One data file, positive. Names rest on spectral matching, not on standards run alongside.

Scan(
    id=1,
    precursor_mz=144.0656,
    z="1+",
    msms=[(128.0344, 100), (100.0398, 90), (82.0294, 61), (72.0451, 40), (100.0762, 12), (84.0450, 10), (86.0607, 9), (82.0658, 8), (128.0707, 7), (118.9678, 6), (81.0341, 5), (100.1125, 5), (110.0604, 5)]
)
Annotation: The ion is C6H10NO3+. RT 3.5 min.
Annotated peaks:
128.0344 C5H6NO3+ (CH4 lost)
100.0762 C5H10NO+ (CO2 lost)
100.0398 C4H6NO2+ (C2H4O lost)
86.0607 C4H8NO+ (C2H2O2 lost)
84.0450 C4H6NO+ (C2H4O2 lost)
82.0658 C5H8N+ (CH2O3 lost)
82.0294 C4H4NO+ (C2H6O2 lost)
81.0341 C5H5O+ (CH5NO2 lost)
72.0451 C3H6NO+ (C3H4O2 lost)

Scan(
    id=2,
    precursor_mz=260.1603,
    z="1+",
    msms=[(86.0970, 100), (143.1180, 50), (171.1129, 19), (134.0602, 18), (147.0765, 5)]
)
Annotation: Likely formula C11H21N3O4 ([M+H]+, ion C11H22N3O4+). RT 3.6 min.
Annotated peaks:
171.1129 C8H15N2O2+ (C3H7NO2 lost)
147.0765 C5H11N2O3+
143.1180 C7H15N2O+
134.0602 C8H8NO+
86.0970 C5H12N+
Structure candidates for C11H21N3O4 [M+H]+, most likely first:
Gly-Ile-Ala, CCC(C)C(NC(=O)CN)C(=O)NC(C)C(=O)O 22%
Gly-Leu-Ala, CC(C)CC(NC(=O)CN)C(=O)NC(C)C(=O)O 6%
Gly-Ala-Ile, CCC(C)C(NC(=O)C(C)NC(=O)CN)C(=O)O 5%
none of these 67%

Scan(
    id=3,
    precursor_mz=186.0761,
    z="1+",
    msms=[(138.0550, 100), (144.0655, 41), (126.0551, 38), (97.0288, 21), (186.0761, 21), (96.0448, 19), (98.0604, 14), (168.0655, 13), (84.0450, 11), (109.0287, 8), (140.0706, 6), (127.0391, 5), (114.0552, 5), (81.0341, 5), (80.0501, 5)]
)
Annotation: The ion is C8H12NO4+. Likely class: Organooxygen compounds. RT 3.7 min.
Annotated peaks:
186.0761 precursor
168.0655 C8H10NO3+ (H2O lost)
144.0655 C6H10NO3+ (C2H2O lost)
140.0706 C7H10NO2+ (CH2O2 lost)
138.0550 C7H8NO2+ (CH4O2 lost)
127.0391 C6H7O3+ (C2H5NO lost)
126.0551 C6H8NO2+ (C2H4O2 lost)
114.0552 C5H8NO2+ (C3H4O2 lost)
109.0287 C6H5O2+ (C2H7NO2 lost)
98.0604 C5H8NO+ (C3H4O3 lost)
97.0288 C5H5O2+ (C3H7NO2 lost)
96.0448 C5H6NO+ (C3H6O3 lost)
84.0450 C4H6NO+
81.0341 C5H5O+
80.0501 C5H6N+

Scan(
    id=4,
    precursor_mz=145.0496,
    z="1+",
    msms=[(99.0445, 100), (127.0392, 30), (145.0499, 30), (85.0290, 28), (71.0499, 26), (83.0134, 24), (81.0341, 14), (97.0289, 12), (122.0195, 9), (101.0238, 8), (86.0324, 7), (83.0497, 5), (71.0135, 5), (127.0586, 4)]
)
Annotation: The ion is C6H9O4+. RT 3.7 min.
Annotated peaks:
145.0499 precursor
127.0392 C6H7O3+ (H2O lost)
101.0238 C4H5O3+ (C2H4O lost)
99.0445 C5H7O2+ (CH2O2 lost)
97.0289 C5H5O2+ (CH4O2 lost)
85.0290 C4H5O2+ (C2H4O2 lost)
83.0497 C5H7O+ (CH2O3 lost)
83.0134 C4H3O2+ (C2H6O2 lost)
81.0341 C5H5O+ (CH2O2 + H2O lost)
71.0499 C4H7O+ (C2H2O3 lost)
71.0135 C3H3O2+ (C3H6O2 lost)

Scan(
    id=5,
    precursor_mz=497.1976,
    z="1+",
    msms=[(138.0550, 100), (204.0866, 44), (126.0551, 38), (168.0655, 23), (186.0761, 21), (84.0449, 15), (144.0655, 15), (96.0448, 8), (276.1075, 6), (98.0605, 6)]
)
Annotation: C19H32N2O13, seen as [M+H]+. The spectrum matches (NAG)(NAM)-None, CC(=O)NC1C(OC2C(CO)OC(O)C(NC(C)=O)C2OC(C)C(=O)O)OC(CO)C(O)C1O (MSI level 2). RT 3.7 min.
Annotated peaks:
276.1075 C11H18NO7+
204.0866 C8H14NO5+ HexNAc oxonium
186.0761 C8H12NO4+
168.0655 C8H10NO3+
144.0655 C6H10NO3+
138.0550 C7H8NO2+
126.0551 C6H8NO2+
98.0605 C5H8NO+
84.0449 C4H6NO+

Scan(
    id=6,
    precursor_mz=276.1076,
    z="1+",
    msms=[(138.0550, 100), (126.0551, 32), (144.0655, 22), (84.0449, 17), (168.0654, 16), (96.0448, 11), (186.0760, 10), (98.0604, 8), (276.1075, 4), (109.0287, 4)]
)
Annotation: The ion is C11H18NO7+. RT 3.8 min.
Annotated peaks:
276.1075 precursor
186.0760 C8H12NO4+ (C3H6O3 lost)
168.0654 C8H10NO3+
144.0655 C6H10NO3+
138.0550 C7H8NO2+
126.0551 C6H8NO2+
109.0287 C6H5O2+
98.0604 C5H8NO+
96.0448 C5H6NO+
84.0449 C4H6NO+

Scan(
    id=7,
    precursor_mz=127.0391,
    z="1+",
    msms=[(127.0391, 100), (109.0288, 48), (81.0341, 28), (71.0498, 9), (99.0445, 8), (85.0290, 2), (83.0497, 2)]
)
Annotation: The ion is C6H7O3+. Possibly formed in the source. RT 3.8 min.
Annotated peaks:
127.0391 precursor
109.0288 C6H5O2+ (H2O lost)
99.0445 C5H7O2+ (CO lost)
85.0290 C4H5O2+ (C2H2O lost)
83.0497 C5H7O+ (CO2 lost)
81.0341 C5H5O+ (CH2O2 lost)
71.0498 C4H7O+ (C2O2 lost)

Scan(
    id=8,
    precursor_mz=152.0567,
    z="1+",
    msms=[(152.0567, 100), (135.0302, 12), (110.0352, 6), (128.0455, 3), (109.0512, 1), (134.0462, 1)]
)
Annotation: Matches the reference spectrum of guanine. Formula C5H5N5O, ion [M+H]+, structure Nc1nc(=O)c2[nH]cnc2[nH]1. RT 4.0 min.
Annotated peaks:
152.0567 precursor
135.0302 C5H3N4O+ (NH3 lost)
134.0462 C5H4N5+ (H2O lost)
110.0352 C4H4N3O+ (CH2N2 lost)
109.0512 C4H5N4+ (HNCO lost)

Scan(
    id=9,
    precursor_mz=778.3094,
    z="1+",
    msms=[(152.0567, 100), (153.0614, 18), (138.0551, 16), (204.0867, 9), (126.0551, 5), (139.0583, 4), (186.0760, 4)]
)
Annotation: No annotation. RT 4.0 min.

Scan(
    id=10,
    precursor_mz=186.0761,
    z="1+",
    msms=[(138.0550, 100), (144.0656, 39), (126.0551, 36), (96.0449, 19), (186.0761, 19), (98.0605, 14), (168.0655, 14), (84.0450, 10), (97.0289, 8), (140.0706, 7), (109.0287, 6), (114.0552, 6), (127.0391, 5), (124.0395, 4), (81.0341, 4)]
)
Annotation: The ion is C8H12NO4+. Likely class: Organooxygen compounds. RT 4.1 min.
Annotated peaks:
186.0761 precursor
168.0655 C8H10NO3+ (H2O lost)
144.0656 C6H10NO3+ (C2H2O lost)
140.0706 C7H10NO2+ (CH2O2 lost)
138.0550 C7H8NO2+ (CH4O2 lost)
127.0391 C6H7O3+ (C2H5NO lost)
126.0551 C6H8NO2+ (C2H4O2 lost)
124.0395 C6H6NO2+ (C2H6O2 lost)
114.0552 C5H8NO2+ (C3H4O2 lost)
109.0287 C6H5O2+ (C2H7NO2 lost)
98.0605 C5H8NO+ (C3H4O3 lost)
97.0289 C5H5O2+ (C3H7NO2 lost)
96.0449 C5H6NO+ (C3H6O3 lost)
84.0450 C4H6NO+
81.0341 C5H5O+

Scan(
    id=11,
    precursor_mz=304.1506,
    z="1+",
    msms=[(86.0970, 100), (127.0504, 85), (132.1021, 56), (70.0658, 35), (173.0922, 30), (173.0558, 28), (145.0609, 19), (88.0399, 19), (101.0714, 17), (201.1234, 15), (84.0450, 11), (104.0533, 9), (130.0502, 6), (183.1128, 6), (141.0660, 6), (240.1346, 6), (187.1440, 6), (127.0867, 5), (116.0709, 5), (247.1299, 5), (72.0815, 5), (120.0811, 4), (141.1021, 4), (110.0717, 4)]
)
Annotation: Likely formula C12H21N3O6 ([M+H]+, ion C12H22N3O6+). RT 4.1 min.
Annotated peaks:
247.1299 C10H19N2O5+ (C2H3NO lost)
240.1346 C11H18N3O3+ (CH2O2 + H2O lost)
201.1234 C9H17N2O3+
187.1440 C9H19N2O2+
183.1128 C9H15N2O2+
173.0922 C7H13N2O3+
173.0558 C6H9N2O4+
145.0609 C5H9N2O3+
141.1021 C7H13N2O+
141.0660 C6H9N2O2+
132.1021 C6H14NO2+
130.0502 C5H8NO3+
127.0867 C6H11N2O+
127.0504 C5H7N2O2+
120.0811 C8H10N+
116.0709 C5H10NO2+
110.0717 C5H8N3+
101.0714 C4H9N2O+
88.0399 C3H6NO2+
86.0970 C5H12N+
84.0450 C4H6NO+
72.0815 C4H10N+
70.0658 C4H8N+
Structure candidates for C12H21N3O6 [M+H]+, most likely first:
Gly-Asp-Ile, CCC(C)C(NC(=O)C(CC(=O)O)NC(=O)CN)C(=O)O 9%
Gly-Asp-Leu, CC(C)CC(NC(=O)C(CC(=O)O)NC(=O)CN)C(=O)O 7%
none of these 84%

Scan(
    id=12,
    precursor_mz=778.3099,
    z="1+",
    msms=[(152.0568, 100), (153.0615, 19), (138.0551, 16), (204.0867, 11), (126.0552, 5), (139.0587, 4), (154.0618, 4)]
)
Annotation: No annotation. RT 4.1 min.

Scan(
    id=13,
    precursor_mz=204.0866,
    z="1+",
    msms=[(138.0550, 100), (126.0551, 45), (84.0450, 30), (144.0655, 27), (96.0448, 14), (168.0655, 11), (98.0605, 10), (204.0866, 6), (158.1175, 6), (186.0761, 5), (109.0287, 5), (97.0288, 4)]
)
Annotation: The ion is C8H14NO5+. RT 4.3 min.
Annotated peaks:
204.0866 precursor
186.0761 C8H12NO4+ (H2O lost)
168.0655 C8H10NO3+ (2 H2O lost)
144.0655 C6H10NO3+ (C2H4O2 lost)
138.0550 C7H8NO2+ (CH6O3 lost)
126.0551 C6H8NO2+ (C2H6O3 lost)
109.0287 C6H5O2+ (C2H9NO3 lost)
98.0605 C5H8NO+
97.0288 C5H5O2+
96.0448 C5H6NO+
84.0450 C4H6NO+

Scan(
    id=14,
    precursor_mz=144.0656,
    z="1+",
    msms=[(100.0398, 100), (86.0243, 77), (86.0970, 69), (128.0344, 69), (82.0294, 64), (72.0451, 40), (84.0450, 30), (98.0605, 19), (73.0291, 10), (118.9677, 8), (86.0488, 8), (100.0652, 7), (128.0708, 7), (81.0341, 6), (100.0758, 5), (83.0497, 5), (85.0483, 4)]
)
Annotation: The ion is C6H10NO3+. RT 4.4 min.
Annotated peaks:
128.0344 C5H6NO3+ (CH4 lost)
100.0758 C5H10NO+ (CO2 lost)
100.0398 C4H6NO2+ (C2H4O lost)
98.0605 C5H8NO+ (CH2O2 lost)
86.0243 C3H4NO2+ (C3H6O lost)
84.0450 C4H6NO+ (C2H4O2 lost)
83.0497 C5H7O+ (CH3NO2 lost)
82.0294 C4H4NO+ (C2H6O2 lost)
81.0341 C5H5O+ (CH5NO2 lost)
73.0291 C3H5O2+ (C3H5NO lost)
72.0451 C3H6NO+ (C3H4O2 lost)

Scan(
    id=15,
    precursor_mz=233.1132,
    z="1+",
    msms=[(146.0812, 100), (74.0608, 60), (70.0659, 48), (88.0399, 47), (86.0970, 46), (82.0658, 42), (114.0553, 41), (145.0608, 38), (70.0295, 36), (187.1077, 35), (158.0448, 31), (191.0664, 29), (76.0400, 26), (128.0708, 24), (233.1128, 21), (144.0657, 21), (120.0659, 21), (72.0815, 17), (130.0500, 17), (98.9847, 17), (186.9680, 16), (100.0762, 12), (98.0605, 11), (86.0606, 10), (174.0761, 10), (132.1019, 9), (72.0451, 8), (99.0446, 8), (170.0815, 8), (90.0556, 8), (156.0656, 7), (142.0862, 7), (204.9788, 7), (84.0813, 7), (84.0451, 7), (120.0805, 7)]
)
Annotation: Likely formula C9H16N2O5 ([M+H]+, ion C9H17N2O5+). RT 4.4 min.
Annotated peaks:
233.1128 precursor
191.0664 C6H11N2O5+ (C3H6 lost)
187.1077 C8H15N2O3+ (CH2O2 lost)
174.0761 C7H12NO4+ (C2H5NO lost)
170.0815 C8H12NO3+ (CH5NO2 lost)
158.0448 C6H8NO4+ (C3H9NO lost)
156.0656 C7H10NO3+ (C2H7NO2 lost)
146.0812 C6H12NO3+ (C3H5NO2 lost)
145.0608 C5H9N2O3+ (C4H8O2 lost)
144.0657 C6H10NO3+ (C3H7NO2 lost)
142.0862 C7H12NO2+ (C2H5NO3 lost)
132.1019 C6H14NO2+
130.0500 C5H8NO3+
128.0708 C6H10NO2+
120.0805 C8H10N+
120.0659 C4H10NO3+
114.0553 C5H8NO2+
100.0762 C5H10NO+
99.0446 C5H7O2+
98.0605 C5H8NO+
90.0556 C3H8NO2+
88.0399 C3H6NO2+
86.0970 C5H12N+
86.0606 C4H8NO+
84.0813 C5H10N+
84.0451 C4H6NO+
82.0658 C5H8N+
76.0400 C2H6NO2+
74.0608 C3H8NO+
72.0815 C4H10N+
72.0451 C3H6NO+
70.0659 C4H8N+
70.0295 C3H4NO+

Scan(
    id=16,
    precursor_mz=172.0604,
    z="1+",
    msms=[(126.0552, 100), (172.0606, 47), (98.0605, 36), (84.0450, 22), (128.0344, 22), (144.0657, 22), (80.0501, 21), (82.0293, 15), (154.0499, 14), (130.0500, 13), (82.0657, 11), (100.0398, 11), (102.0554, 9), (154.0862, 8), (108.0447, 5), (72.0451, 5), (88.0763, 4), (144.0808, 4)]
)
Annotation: Likely formula C7H9NO4 ([M+H]+, ion C7H10NO4+). RT 4.5 min.
Annotated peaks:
172.0606 precursor
154.0499 C7H8NO3+ (H2O lost)
144.0657 C6H10NO3+ (CO lost)
130.0500 C5H8NO3+ (C2H2O lost)
128.0344 C5H6NO3+ (C2H4O lost)
126.0552 C6H8NO2+ (CH2O2 lost)
108.0447 C6H6NO+ (CH2O2 + H2O lost)
102.0554 C4H8NO2+ (C3H2O2 lost)
100.0398 C4H6NO2+ (C3H4O2 lost)
98.0605 C5H8NO+ (C2H2O3 lost)
88.0763 C4H10NO+ (C3O3 lost)
84.0450 C4H6NO+ (C3H4O3 lost)
82.0657 C5H8N+ (C2H2O4 lost)
82.0293 C4H4NO+ (C3H6O3 lost)
80.0501 C5H6N+ (C2H4O4 lost)
72.0451 C3H6NO+

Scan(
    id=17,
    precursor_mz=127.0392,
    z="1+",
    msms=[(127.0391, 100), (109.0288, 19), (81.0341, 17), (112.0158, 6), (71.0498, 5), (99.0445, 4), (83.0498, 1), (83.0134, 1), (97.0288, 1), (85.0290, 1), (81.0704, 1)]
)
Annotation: The ion is C6H7O3+. RT 4.5 min.
Annotated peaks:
127.0391 precursor
112.0158 C5H4O3+•
109.0288 C6H5O2+ (H2O lost)
99.0445 C5H7O2+ (CO lost)
97.0288 C5H5O2+ (CH2O lost)
85.0290 C4H5O2+ (C2H2O lost)
83.0498 C5H7O+ (CO2 lost)
83.0134 C4H3O2+ (C2H4O lost)
81.0341 C5H5O+ (CH2O2 lost)
71.0498 C4H7O+ (C2O2 lost)

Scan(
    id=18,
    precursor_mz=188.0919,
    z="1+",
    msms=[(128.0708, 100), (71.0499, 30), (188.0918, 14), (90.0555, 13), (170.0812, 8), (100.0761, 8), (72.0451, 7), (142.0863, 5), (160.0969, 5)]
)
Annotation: The ion is C8H14NO4+. RT 4.5 min.
Annotated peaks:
188.0918 precursor
170.0812 C8H12NO3+ (H2O lost)
160.0969 C7H14NO3+ (CO lost)
142.0863 C7H12NO2+ (CH2O2 lost)
128.0708 C6H10NO2+ (C2H4O2 lost)
100.0761 C5H10NO+ (C3H4O3 lost)
90.0555 C3H8NO2+ (C5H6O2 lost)
72.0451 C3H6NO+
71.0499 C4H7O+

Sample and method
Organism or sample type: Streptomyces clavuligerus
Study design: Streptomyces clavuligerus wild type and strains overexpressing frr, rpsL or rpsL variants (K88E, L90K, R94G) were grown on solid media and extracted with methanol or ethyl acetate. Untargeted LC-MS/MS and molecular networking were used to find specialized metabolites, including ones from silent gene clusters.
Strain: ATCC 27064
Study: Streptomyces clavuligerus Lab
Tags: Specialized metabolites
Repository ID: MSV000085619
